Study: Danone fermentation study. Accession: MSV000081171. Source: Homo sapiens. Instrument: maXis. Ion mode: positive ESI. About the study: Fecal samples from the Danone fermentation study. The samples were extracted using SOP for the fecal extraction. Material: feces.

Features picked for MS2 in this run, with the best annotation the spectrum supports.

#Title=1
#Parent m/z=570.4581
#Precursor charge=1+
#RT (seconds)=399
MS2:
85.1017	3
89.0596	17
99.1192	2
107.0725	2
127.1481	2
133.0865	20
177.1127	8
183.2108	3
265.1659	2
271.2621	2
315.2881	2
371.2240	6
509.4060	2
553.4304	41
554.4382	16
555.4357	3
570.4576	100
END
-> Ion C29H64NO9+, likely [M+NH4]+ of C29H60O9; structure open. Class: Organooxygen compounds.
Candidates for C29H60O9 [M+NH4]+, with the chance of each: 33% CCCCCCCCCCCCCOCCOCCOCCOCCOCCOCCOCCOCCO; 7% CC(C)CCCCCCCCCCOCCOCCOCCOCCOCCOCCOCCOCCO; 60% other
Annotated peaks: m/z 570.4576 C29H64NO9+ (precursor); m/z 553.4304 C29H61O9+ (loss of NH3); m/z 509.4060 C27H57O8+ (loss of C2H7NO); m/z 265.1659 C12H25O6+; m/z 183.2108 C13H27+; m/z 177.1127 C8H17O4+; m/z 133.0865 C6H13O3+; m/z 127.1481 C9H19+; m/z 89.0596 C4H9O2+; m/z 85.1017 C6H13+

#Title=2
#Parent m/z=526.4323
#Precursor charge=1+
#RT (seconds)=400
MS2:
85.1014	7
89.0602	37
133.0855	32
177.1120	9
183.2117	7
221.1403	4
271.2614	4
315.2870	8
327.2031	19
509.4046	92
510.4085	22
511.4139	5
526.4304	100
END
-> Ion C27H60NO8+, likely [M+NH4]+ of C27H56O8; structure open. Class: Organooxygen compounds.
Candidates for C27H56O8 [M+NH4]+, with the chance of each: 23% CCCCCCCCCCCCCOCCOCCOCCOCCOCCOCCOCCO; 16% CC(C)CCCCCCCCCCOCCOCCOCCOCCOCCOCCOCCO; 61% other
Annotated peaks: m/z 526.4304 C27H60NO8+ (precursor); m/z 509.4046 C27H57O8+ (loss of NH3); m/z 327.2031 C14H31O8+; m/z 183.2117 C13H27+; m/z 85.1014 C6H13+

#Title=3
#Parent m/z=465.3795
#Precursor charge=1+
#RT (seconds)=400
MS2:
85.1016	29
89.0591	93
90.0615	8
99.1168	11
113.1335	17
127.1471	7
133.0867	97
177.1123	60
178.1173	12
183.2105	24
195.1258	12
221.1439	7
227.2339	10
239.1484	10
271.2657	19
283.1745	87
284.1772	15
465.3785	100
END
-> Ion C25H53O7+, likely [M+H]+ of C25H52O7; structure open.
Candidates for C25H52O7 [M+H]+, with the chance of each: 34% CCCCCCCCCCCCCOCCOCCOCCOCCOCCOCCO; 13% CC(C)CCCCCCCCCCOCCOCCOCCOCCOCCOCCO; 53% other
Annotated peaks: m/z 465.3785 C25H53O7+ (precursor); m/z 283.1745 C12H27O7+; m/z 239.1484 C10H23O6+; m/z 183.2105 C13H27+; m/z 113.1335 C8H17+; m/z 99.1168 C7H15+; m/z 85.1016 C6H13+

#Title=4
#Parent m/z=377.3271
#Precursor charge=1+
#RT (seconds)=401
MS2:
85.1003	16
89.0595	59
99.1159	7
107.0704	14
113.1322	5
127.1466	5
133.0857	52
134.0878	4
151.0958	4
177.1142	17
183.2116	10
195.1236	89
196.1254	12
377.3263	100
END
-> Ion C21H45O5+, likely [M+H]+ of C21H44O5; structure open. Class: Organooxygen compounds.
Candidates for C21H44O5 [M+H]+, with the chance of each: 43% 2-[2-[2-(2-tridecoxyethoxy)ethoxy]ethoxy]ethanol, CCCCCCCCCCCCCOCCOCCOCCOCCO; 5% 2-[2-[2-[2-(11-methyldodecoxy)ethoxy]ethoxy]ethoxy]ethanol, CC(C)CCCCCCCCCCOCCOCCOCCOCCO; 52% other
Annotated peaks: m/z 377.3263 C21H45O5+ (precursor); m/z 195.1236 C8H19O5+; m/z 183.2116 C13H27+; m/z 151.0958 C6H15O4+; m/z 113.1322 C8H17+; m/z 107.0704 C4H11O3+

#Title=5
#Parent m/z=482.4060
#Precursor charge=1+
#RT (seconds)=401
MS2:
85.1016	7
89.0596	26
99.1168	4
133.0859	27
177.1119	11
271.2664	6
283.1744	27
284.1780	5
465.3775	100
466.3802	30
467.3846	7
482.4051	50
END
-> Ion C25H56NO7+, likely [M+NH4]+ of C25H52O7; structure open. Class: Organooxygen compounds.
Candidates for C25H52O7 [M+NH4]+, with the chance of each: 33% CCCCCCCCCCCCCOCCOCCOCCOCCOCCOCCO; 15% CC(C)CCCCCCCCCCOCCOCCOCCOCCOCCOCCO; 52% other
Annotated peaks: m/z 482.4051 C25H56NO7+ (precursor); m/z 465.3775 C25H53O7+ (loss of NH3); m/z 283.1744 C12H27O7+; m/z 99.1168 C7H15+; m/z 85.1016 C6H13+

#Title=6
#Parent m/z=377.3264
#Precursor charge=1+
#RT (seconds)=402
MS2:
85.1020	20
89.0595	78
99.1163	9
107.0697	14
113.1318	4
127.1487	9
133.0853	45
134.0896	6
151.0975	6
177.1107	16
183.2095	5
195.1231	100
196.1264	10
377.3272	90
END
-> Ion C21H45O5+, likely [M+H]+ of C21H44O5; structure open. Class: Organooxygen compounds.
Candidates for C21H44O5 [M+H]+, with the chance of each: 43% 2-[2-[2-(2-tridecoxyethoxy)ethoxy]ethoxy]ethanol, CCCCCCCCCCCCCOCCOCCOCCOCCO; 5% 2-[2-[2-[2-(11-methyldodecoxy)ethoxy]ethoxy]ethoxy]ethanol, CC(C)CCCCCCCCCCOCCOCCOCCOCCO; 52% other
Annotated peaks: m/z 377.3272 C21H45O5+ (precursor); m/z 195.1231 C8H19O5+; m/z 151.0975 C6H15O4+; m/z 127.1487 C9H19+; m/z 113.1318 C8H17+; m/z 107.0697 C4H11O3+; m/z 99.1163 C7H15+; m/z 85.1020 C6H13+

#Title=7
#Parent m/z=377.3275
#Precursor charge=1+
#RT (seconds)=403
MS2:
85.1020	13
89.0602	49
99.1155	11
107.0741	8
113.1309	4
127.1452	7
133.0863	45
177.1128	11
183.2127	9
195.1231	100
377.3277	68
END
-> Ion C21H45O5+, likely [M+H]+ of C21H44O5; structure open. Class: Organooxygen compounds.
Candidates for C21H44O5 [M+H]+, with the chance of each: 43% 2-[2-[2-(2-tridecoxyethoxy)ethoxy]ethoxy]ethanol, CCCCCCCCCCCCCOCCOCCOCCOCCO; 5% 2-[2-[2-[2-(11-methyldodecoxy)ethoxy]ethoxy]ethoxy]ethanol, CC(C)CCCCCCCCCCOCCOCCOCCOCCO; 52% other
Annotated peaks: m/z 377.3277 C21H45O5+ (precursor); m/z 195.1231 C8H19O5+; m/z 85.1020 C6H13+

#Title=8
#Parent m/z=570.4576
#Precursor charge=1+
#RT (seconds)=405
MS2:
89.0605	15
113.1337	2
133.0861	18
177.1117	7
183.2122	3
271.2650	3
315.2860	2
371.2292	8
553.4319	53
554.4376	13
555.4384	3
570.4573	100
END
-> Ion C29H64NO9+, likely [M+NH4]+ of C29H60O9; structure open. Class: Organooxygen compounds.
Candidates for C29H60O9 [M+NH4]+, with the chance of each: 33% CCCCCCCCCCCCCOCCOCCOCCOCCOCCOCCOCCOCCO; 7% CC(C)CCCCCCCCCCOCCOCCOCCOCCOCCOCCOCCOCCO; 60% other
Annotated peaks: m/z 570.4573 C29H64NO9+ (precursor); m/z 553.4319 C29H61O9+ (loss of NH3); m/z 371.2292 C16H35O9+; m/z 271.2650 C17H35O2+; m/z 177.1117 C8H17O4+; m/z 133.0861 C6H13O3+; m/z 89.0605 C4H9O2+

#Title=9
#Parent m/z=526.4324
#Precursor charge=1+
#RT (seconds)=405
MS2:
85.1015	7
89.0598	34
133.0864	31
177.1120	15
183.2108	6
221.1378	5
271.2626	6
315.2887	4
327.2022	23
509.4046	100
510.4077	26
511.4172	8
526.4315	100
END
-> Ion C27H60NO8+, likely [M+NH4]+ of C27H56O8; structure open. Class: Organooxygen compounds.
Candidates for C27H56O8 [M+NH4]+, with the chance of each: 23% CCCCCCCCCCCCCOCCOCCOCCOCCOCCOCCOCCO; 16% CC(C)CCCCCCCCCCOCCOCCOCCOCCOCCOCCOCCO; 61% other
Annotated peaks: m/z 526.4315 C27H60NO8+ (precursor); m/z 509.4046 C27H57O8+ (loss of NH3); m/z 327.2022 C14H31O8+; m/z 271.2626 C17H35O2+; m/z 183.2108 C13H27+; m/z 85.1015 C6H13+

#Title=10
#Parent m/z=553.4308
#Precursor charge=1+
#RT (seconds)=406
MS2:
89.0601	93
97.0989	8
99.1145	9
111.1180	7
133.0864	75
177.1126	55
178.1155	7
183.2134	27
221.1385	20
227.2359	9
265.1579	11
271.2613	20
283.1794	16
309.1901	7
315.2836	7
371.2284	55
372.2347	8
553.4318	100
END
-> Ion C29H61O9+, likely [M+H]+ of C29H60O9; structure open. Class: Organooxygen compounds.
Candidates for C29H60O9 [M+H]+, with the chance of each: 36% CCCCCCCCCCCCCOCCOCCOCCOCCOCCOCCOCCOCCO; 5% CC(C)CCCCCCCCCCOCCOCCOCCOCCOCCOCCOCCOCCO; 59% other
Annotated peaks: m/z 553.4318 C29H61O9+ (precursor); m/z 371.2284 C16H35O9+; m/z 309.1901 C14H29O7+; m/z 221.1385 C10H21O5+; m/z 177.1126 C8H17O4+; m/z 133.0864 C6H13O3+; m/z 89.0601 C4H9O2+

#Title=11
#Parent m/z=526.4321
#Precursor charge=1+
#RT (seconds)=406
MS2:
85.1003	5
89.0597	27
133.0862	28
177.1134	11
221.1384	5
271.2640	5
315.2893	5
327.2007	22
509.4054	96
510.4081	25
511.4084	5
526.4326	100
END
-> Ion C27H60NO8+, likely [M+NH4]+ of C27H56O8; structure open. Class: Organooxygen compounds.
Candidates for C27H56O8 [M+NH4]+, with the chance of each: 23% CCCCCCCCCCCCCOCCOCCOCCOCCOCCOCCOCCO; 16% CC(C)CCCCCCCCCCOCCOCCOCCOCCOCCOCCOCCO; 61% other
Annotated peaks: m/z 526.4326 C27H60NO8+ (precursor); m/z 509.4054 C27H57O8+ (loss of NH3); m/z 327.2007 C14H31O8+; m/z 271.2640 C17H35O2+; m/z 85.1003 C6H13+

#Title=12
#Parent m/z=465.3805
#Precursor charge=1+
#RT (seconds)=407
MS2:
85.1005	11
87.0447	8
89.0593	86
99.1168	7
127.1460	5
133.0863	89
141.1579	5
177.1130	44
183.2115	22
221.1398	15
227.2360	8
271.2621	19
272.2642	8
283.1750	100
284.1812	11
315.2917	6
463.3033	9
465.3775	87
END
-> Ion C25H53O7+, likely [M+H]+ of C25H52O7; structure open.
Candidates for C25H52O7 [M+H]+, with the chance of each: 34% CCCCCCCCCCCCCOCCOCCOCCOCCOCCOCCO; 13% CC(C)CCCCCCCCCCOCCOCCOCCOCCOCCOCCO; 53% other
Annotated peaks: m/z 465.3775 C25H53O7+ (precursor); m/z 283.1750 C12H27O7+; m/z 183.2115 C13H27+; m/z 99.1168 C7H15+; m/z 87.0447 C4H7O2+; m/z 85.1005 C6H13+

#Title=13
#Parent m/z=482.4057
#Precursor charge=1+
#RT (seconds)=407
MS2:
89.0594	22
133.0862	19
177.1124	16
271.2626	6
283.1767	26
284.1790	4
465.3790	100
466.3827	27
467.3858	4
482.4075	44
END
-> Ion C25H56NO7+, likely [M+NH4]+ of C25H52O7; structure open. Class: Organooxygen compounds.
Candidates for C25H52O7 [M+NH4]+, with the chance of each: 33% CCCCCCCCCCCCCOCCOCCOCCOCCOCCOCCO; 15% CC(C)CCCCCCCCCCOCCOCCOCCOCCOCCOCCO; 52% other
Annotated peaks: m/z 482.4075 C25H56NO7+ (precursor); m/z 465.3790 C25H53O7+ (loss of NH3); m/z 283.1767 C12H27O7+

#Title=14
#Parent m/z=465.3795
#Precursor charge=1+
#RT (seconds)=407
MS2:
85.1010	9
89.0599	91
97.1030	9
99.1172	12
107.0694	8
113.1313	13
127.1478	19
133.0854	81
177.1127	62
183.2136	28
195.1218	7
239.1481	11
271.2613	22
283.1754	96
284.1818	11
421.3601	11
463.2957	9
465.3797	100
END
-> Ion C25H53O7+, likely [M+H]+ of C25H52O7; structure open.
Candidates for C25H52O7 [M+H]+, with the chance of each: 34% CCCCCCCCCCCCCOCCOCCOCCOCCOCCOCCO; 13% CC(C)CCCCCCCCCCOCCOCCOCCOCCOCCOCCO; 53% other
Annotated peaks: m/z 465.3797 C25H53O7+ (precursor); m/z 283.1754 C12H27O7+; m/z 127.1478 C9H19+; m/z 99.1172 C7H15+; m/z 85.1010 C6H13+

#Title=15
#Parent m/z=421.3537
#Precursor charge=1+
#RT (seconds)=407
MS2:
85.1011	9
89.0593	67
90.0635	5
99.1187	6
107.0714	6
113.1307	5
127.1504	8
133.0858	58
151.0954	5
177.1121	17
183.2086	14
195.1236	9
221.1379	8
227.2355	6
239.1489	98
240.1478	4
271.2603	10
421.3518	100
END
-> Ion C23H49O6+, likely [M+H]+ of C23H48O6; structure open. Class: Organooxygen compounds.
Candidates for C23H48O6 [M+H]+, with the chance of each: 46% 2-[2-[2-[2-(2-tridecoxyethoxy)ethoxy]ethoxy]ethoxy]ethanol, CCCCCCCCCCCCCOCCOCCOCCOCCOCCO; 4% CC(C)CC(C)CC(C)CC(C)COCCOCCOCCOCCOCCO; 3% CC(C)CC(C)CCCC(C)CCOCCOCCOCCOCCOCCO; 47% other
Annotated peaks: m/z 421.3518 C23H49O6+ (precursor); m/z 239.1489 C10H23O6+; m/z 195.1236 C8H19O5+; m/z 107.0714 C4H11O3+; m/z 85.1011 C6H13+

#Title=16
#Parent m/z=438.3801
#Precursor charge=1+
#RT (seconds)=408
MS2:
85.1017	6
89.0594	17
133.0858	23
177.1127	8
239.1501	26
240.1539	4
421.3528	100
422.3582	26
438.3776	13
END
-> Ion C23H52NO6+, likely [M+NH4]+ of C23H48O6; structure open. Class: Organooxygen compounds.
Candidates for C23H48O6 [M+NH4]+, with the chance of each: 37% 2-[2-[2-[2-(2-tridecoxyethoxy)ethoxy]ethoxy]ethoxy]ethanol, CCCCCCCCCCCCCOCCOCCOCCOCCOCCO; 3% CCCCCCCCCCC(C)COCCOCCOCCOCCOCCO (in silico); 60% other
Annotated peaks: m/z 438.3776 C23H52NO6+ (precursor); m/z 421.3528 C23H49O6+ (loss of NH3); m/z 239.1501 C10H23O6+; m/z 85.1017 C6H13+

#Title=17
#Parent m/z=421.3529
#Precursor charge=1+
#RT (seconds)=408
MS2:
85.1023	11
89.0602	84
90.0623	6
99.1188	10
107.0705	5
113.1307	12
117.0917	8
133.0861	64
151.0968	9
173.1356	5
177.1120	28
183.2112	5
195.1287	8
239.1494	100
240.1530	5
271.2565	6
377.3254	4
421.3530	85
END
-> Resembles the [M+H]+ spectrum of Laureth-5 (CCCCCCCCCCCCOCCOCCOCCOCCOCCO, m/z 407.3367); the precursor differs by +CH2. That gives C23H48O6 ([M+H]+). Most simply one more CH2 (methylated form or homolog), position undetermined. Treat the relationship as a lead only. May be an in-source fragment of 16.
Annotated peaks: m/z 421.3530 C23H49O6+ (precursor); m/z 239.1494 C10H23O6+; m/z 183.2112 C13H27+; m/z 151.0968 C6H15O4+; m/z 117.0917 C6H13O2+

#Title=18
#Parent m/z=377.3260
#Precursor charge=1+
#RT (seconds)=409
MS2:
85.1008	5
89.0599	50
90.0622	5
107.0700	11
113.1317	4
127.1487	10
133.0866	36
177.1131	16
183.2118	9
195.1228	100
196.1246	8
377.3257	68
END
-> Ion C21H45O5+, likely [M+H]+ of C21H44O5; structure open. Class: Organooxygen compounds.
Candidates for C21H44O5 [M+H]+, with the chance of each: 43% 2-[2-[2-(2-tridecoxyethoxy)ethoxy]ethoxy]ethanol, CCCCCCCCCCCCCOCCOCCOCCOCCO; 5% 2-[2-[2-[2-(11-methyldodecoxy)ethoxy]ethoxy]ethoxy]ethanol, CC(C)CCCCCCCCCCOCCOCCOCCOCCO; 52% other
Annotated peaks: m/z 377.3257 C21H45O5+ (precursor); m/z 195.1228 C8H19O5+; m/z 183.2118 C13H27+; m/z 127.1487 C9H19+; m/z 113.1317 C8H17+; m/z 107.0700 C4H11O3+; m/z 85.1008 C6H13+

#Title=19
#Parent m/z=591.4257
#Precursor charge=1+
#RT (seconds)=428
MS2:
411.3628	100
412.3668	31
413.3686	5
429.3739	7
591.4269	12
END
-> Ion C35H59O7+, likely [M+H]+ of C35H58O7; structure open.
Candidates for C35H58O7 [M+H]+, with the chance of each: 47% CCC(CCC(C)C1CCC2C3C(=O)C=C4CC(OC5OC(CO)C(O)C(O)C5O)CCC4(C)C3CCC12C)C(C)C; 53% other
Annotated peaks: m/z 591.4269 C35H59O7+ (precursor); m/z 429.3739 C29H49O2+; m/z 411.3628 C29H47O+

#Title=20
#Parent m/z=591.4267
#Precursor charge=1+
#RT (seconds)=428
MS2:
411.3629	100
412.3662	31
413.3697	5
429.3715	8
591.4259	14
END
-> Ion C35H59O7+, likely [M+H]+ of C35H58O7; structure open.
Candidates for C35H58O7 [M+H]+, with the chance of each: 47% CCC(CCC(C)C1CCC2C3C(=O)C=C4CC(OC5OC(CO)C(O)C(O)C5O)CCC4(C)C3CCC12C)C(C)C; 53% other
Annotated peaks: m/z 591.4259 C35H59O7+ (precursor); m/z 429.3715 C29H49O2+; m/z 411.3629 C29H47O+

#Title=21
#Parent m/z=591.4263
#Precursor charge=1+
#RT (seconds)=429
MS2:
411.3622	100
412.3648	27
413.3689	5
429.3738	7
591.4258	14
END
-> Ion C35H59O7+, likely [M+H]+ of C35H58O7; structure open.
Candidates for C35H58O7 [M+H]+, with the chance of each: 47% CCC(CCC(C)C1CCC2C3C(=O)C=C4CC(OC5OC(CO)C(O)C(O)C5O)CCC4(C)C3CCC12C)C(C)C; 53% other
Annotated peaks: m/z 429.3738 C29H49O2+; m/z 411.3622 C29H47O+

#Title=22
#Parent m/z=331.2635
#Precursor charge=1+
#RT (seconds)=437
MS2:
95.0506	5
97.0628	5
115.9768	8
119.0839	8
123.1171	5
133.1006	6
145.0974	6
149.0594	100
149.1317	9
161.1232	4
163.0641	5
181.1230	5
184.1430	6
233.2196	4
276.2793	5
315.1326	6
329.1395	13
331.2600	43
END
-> The ion is C22H35O2+.
Annotated peaks: m/z 331.2600 C22H35O2+ (precursor); m/z 181.1230 C11H17O2+; m/z 149.0594 C9H9O2+; m/z 133.1006 C10H13+; m/z 123.1171 C9H15+

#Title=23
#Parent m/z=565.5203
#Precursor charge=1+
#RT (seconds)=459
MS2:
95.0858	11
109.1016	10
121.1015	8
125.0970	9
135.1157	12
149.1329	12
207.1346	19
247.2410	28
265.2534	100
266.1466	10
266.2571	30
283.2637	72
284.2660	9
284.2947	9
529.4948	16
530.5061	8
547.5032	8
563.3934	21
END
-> The ion is C36H69O4+. Class: Fatty Acyls.
Annotated peaks: m/z 283.2637 C18H35O2+; m/z 265.2534 C18H33O+; m/z 149.1329 C11H17+; m/z 125.0970 C8H13O+; m/z 121.1015 C9H13+; m/z 109.1016 C8H13+; m/z 95.0858 C7H11+

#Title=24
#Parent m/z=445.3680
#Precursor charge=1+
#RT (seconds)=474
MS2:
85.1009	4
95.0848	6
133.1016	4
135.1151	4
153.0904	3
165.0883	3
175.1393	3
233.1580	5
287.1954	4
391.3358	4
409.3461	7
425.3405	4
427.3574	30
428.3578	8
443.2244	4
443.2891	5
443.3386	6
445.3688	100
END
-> The ion is C29H49O3+.
Annotated peaks: m/z 445.3688 C29H49O3+ (precursor); m/z 427.3574 C29H47O2+ (loss of H2O); m/z 409.3461 C29H45O+ (loss of 2 H2O); m/z 391.3358 C29H43+ (loss of 3 H2O); m/z 153.0904 C9H13O2+; m/z 133.1016 C10H13+; m/z 95.0848 C7H11+; m/z 85.1009 C6H13+

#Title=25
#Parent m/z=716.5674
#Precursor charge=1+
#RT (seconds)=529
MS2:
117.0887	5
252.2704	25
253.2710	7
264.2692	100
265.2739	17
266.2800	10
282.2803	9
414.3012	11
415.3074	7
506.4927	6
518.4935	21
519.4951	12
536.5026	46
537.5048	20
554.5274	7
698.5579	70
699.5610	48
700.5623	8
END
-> Ion C40H78NO9+, likely [M+H]+ of C40H77NO9; structure open. Class: Sphingolipids.
Annotated peaks: m/z 698.5579 C40H76NO8+ (loss of H2O); m/z 536.5026 C34H66NO3+; m/z 519.4951 C38H63+; m/z 518.4935 C34H64NO2+; m/z 506.4927 C33H64NO2+; m/z 415.3074 C23H43O6+; m/z 282.2803 C18H36NO+; m/z 264.2692 C18H34N+

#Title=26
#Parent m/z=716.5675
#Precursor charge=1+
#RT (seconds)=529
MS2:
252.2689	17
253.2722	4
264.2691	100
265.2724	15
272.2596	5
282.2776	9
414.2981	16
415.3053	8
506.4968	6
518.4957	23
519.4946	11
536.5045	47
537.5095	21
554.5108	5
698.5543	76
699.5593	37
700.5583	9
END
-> Ion C40H78NO9+, likely [M+H]+ of C40H77NO9; structure open. Class: Sphingolipids.
Annotated peaks: m/z 698.5543 C40H76NO8+ (loss of H2O); m/z 536.5045 C34H66NO3+; m/z 519.4946 C38H63+; m/z 518.4957 C34H64NO2+; m/z 415.3053 C23H43O6+; m/z 272.2596 C16H34NO2+; m/z 264.2691 C18H34N+; m/z 252.2689 C17H34N+

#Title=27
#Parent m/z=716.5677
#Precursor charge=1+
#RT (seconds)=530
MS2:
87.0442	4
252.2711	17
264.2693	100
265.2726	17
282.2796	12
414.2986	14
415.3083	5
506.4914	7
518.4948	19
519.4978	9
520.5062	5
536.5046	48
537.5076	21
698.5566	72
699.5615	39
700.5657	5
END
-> Ion C40H78NO9+, likely [M+H]+ of C40H77NO9; structure open. Class: Sphingolipids.
Annotated peaks: m/z 698.5566 C40H76NO8+ (loss of H2O); m/z 536.5046 C34H66NO3+; m/z 518.4948 C34H64NO2+; m/z 282.2796 C18H36NO+; m/z 264.2693 C18H34N+; m/z 87.0442 C4H7O2+

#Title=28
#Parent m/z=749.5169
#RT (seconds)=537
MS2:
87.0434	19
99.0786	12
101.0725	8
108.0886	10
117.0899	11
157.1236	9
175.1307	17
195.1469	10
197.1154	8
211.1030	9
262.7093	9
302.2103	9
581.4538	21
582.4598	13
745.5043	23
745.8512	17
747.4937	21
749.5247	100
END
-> No confident match or formula.

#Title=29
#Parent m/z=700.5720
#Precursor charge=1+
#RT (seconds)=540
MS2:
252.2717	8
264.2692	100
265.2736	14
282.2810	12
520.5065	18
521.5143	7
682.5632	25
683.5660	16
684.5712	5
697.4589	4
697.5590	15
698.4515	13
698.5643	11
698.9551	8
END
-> Fragments are those of a hexosylceramide. Mass fits HexCer 18:1;O2/16:0, C40H77NO8, as [M+H]+.
Annotated peaks: m/z 682.5632 C40H76NO7+ (loss of H2O); m/z 264.2692 C18H34N+
